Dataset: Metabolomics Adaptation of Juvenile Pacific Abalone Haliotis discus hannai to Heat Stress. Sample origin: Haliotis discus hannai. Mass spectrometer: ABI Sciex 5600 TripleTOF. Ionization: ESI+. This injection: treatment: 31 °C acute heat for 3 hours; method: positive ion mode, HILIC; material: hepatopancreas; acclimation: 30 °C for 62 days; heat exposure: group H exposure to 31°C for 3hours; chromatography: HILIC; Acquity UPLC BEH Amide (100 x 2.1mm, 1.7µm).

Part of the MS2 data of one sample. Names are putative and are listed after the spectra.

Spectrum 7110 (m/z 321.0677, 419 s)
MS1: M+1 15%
m/z 127.034 (999) C5H7N2S+ | m/z 168.080 (75) C4H14N3O2S+ | m/z 170.088 (21) | m/z 200.047 (50) | m/z 202.063 (163) C10H8N3O2+
m/z 234.044 (47) | m/z 321.064 (26)
Spectrum 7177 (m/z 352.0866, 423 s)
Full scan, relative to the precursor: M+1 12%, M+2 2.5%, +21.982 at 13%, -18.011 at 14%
m/z 69.036 (130) | m/z 84.047 (101) | m/z 85.029 (71) C4H5O2+ | m/z 96.046 (999) C5H6NO+ | m/z 97.031 (213)
m/z 112.040 (212) C5H6NO2+ | m/z 113.024 (282) C5H5O3+ | m/z 117.021 (73) | m/z 122.026 (196) C6H4NO2+ | m/z 128.036 (116) C5H6NO3+
m/z 140.033 (381) | m/z 141.019 (363) C6H5O4+ | m/z 158.047 (286) C6H8NO4+ | m/z 176.056 (63) C6H10NO5+
Spectrum 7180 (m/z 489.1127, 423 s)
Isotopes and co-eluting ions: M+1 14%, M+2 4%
m/z 184.077 (306) | m/z 226.083 (49) C9H12N3O4+ (piece *CC1OC(n2ccc(N)nc2=O)C(O)C1O) | m/z 246.028 (22) | m/z 264.037 (999) | m/z 280.089 (26)
m/z 360.059 (455) | m/z 378.069 (142)
Spectrum 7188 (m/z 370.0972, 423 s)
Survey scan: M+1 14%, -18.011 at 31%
m/z 69.035 (174) C4H5O+ | m/z 71.014 (151) C3H3O2+ | m/z 85.029 (193) C4H5O2+ | m/z 97.030 (239) C5H5O2+ | m/z 101.025 (56) C4H5O3+
m/z 113.024 (794) C5H5O3+ | m/z 131.036 (53) C5H7O4+ | m/z 141.019 (999) C6H5O4+ | m/z 155.035 (61) C7H7O4+ | m/z 159.029 (836) C6H7O5+
m/z 177.038 (51) | m/z 187.023 (137) | m/z 201.038 (165) | m/z 205.035 (73) C7H9O7+
Spectrum 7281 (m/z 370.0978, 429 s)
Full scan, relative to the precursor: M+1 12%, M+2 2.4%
m/z 69.035 (78) C4H5O+ | m/z 71.014 (125) C3H3O2+ | m/z 85.030 (164) C4H5O2+ | m/z 95.016 (63) | m/z 97.030 (164) C5H5O2+
m/z 101.027 (27) | m/z 113.026 (664) | m/z 123.009 (39) | m/z 129.021 (24) | m/z 131.035 (41) C5H7O4+
m/z 141.021 (999) | m/z 159.031 (342) C6H7O5+ | m/z 187.025 (54) C7H7O6+ | m/z 299.040 (22)
Spectrum 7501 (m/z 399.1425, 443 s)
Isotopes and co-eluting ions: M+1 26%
m/z 56.050 (56) C3H6N+ | m/z 69.038 (28) | m/z 74.060 (56) C3H8NO+ | m/z 84.043 (56) | m/z 97.030 (727) C5H5O2+
m/z 102.055 (295) | m/z 114.093 (56) C6H12NO+ | m/z 127.025 (56) | m/z 136.062 (701) | m/z 145.039 (56)
m/z 202.069 (83) C12H12NS+ | m/z 250.090 (999) | m/z 298.093 (176) | m/z 354.195 (56)
Spectrum 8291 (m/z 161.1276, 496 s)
m/z 41.041 (64) | m/z 43.018 (128) C2H3O+ | m/z 45.037 (128) | m/z 55.057 (96) | m/z 58.068 (332)
m/z 68.052 (64) | m/z 69.036 (128) | m/z 70.066 (309) C4H8N+ | m/z 71.051 (96) C4H7O+ | m/z 83.051 (261) C5H7O+
m/z 85.030 (64) C4H5O2+ | m/z 87.046 (270) | m/z 98.061 (999) C5H8NO+ | m/z 126.095 (160)
Spectrum 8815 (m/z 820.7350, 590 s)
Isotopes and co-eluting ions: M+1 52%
m/z 46.070 (400) | m/z 237.217 (200) | m/z 432.082 (200) | m/z 465.362 (200) C28H49O5+ | m/z 491.365 (200)
m/z 493.373 (200) | m/z 521.464 (400) C33H61O4+ | m/z 523.471 (200) C33H63O4+ | m/z 533.447 (200) | m/z 547.471 (999) C35H63O4+
m/z 549.462 (999) | m/z 575.507 (400) C37H67O4+ | m/z 815.595 (400) | m/z 820.736 (799) C51H98NO6+ (precursor)
Spectrum 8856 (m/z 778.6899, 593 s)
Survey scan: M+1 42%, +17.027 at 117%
m/z 75.049 (856) | m/z 101.096 (856) C6H13O+ | m/z 133.087 (856) | m/z 153.057 (856) C8H9O3+ | m/z 175.154 (856)
m/z 192.158 (856) | m/z 193.149 (856) | m/z 311.271 (999) | m/z 493.420 (999) | m/z 507.443 (999) C32H59O4+
m/z 521.460 (999) C33H61O4+ | m/z 533.450 (999) | m/z 658.497 (999) | m/z 778.687 (999)
Spectrum 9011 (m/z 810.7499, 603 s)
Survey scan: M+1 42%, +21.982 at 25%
m/z 46.067 (108) | m/z 127.148 (43) C9H19+ | m/z 131.071 (43) C6H11O3+ | m/z 425.320 (43) | m/z 507.433 (43)
m/z 509.436 (108) | m/z 523.468 (311) | m/z 535.838 (43) | m/z 536.463 (65) | m/z 537.488 (999) C34H65O4+
m/z 538.492 (85) | m/z 539.504 (43) C34H67O4+ | m/z 551.487 (449) | m/z 565.507 (242)

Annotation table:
7110 (321.0677): Likely formula C10H16N4O4S2 ([M+H]+, ion C10H17N4O4S2+).
Possible structures for C10H16N4O4S2 [M+H]+ (probability): Cn1cnc(SSCC(N)C(=O)O)c1CC(N)C(=O)O (in silico) 0.21; something else 0.79
7177 (352.0866): Composition C12H18NO11+; not identified further. Another ion of the same compound would help confirm this.
7180 (489.1127): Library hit: Citicoline; C14H26N4O11P2; [M+H]+; C[N+](C)(C)CCOP(=O)([O-])OP(=O)(O)OCC1OC(n2ccc(N)nc2=O)C(O)C1O.
7188 (370.0972): Likely formula C12H16O12 ([M+NH4]+, ion C12H20NO12+).
7281 (370.0978): Composition C12H20NO12+; not identified further.
7501 (399.1425): Composition C15H23N6O5S+; not identified further.
8291 (161.1276): Composition C7H17N2O2+; not identified further.
8815 (820.7350): Lipid: TG 48:2 (C51H94O6, [M+NH4]+).
8856 (778.6899): Level 4: C48H92NO6+.
9011 (810.7499): Composition C50H100NO6+; not identified further.
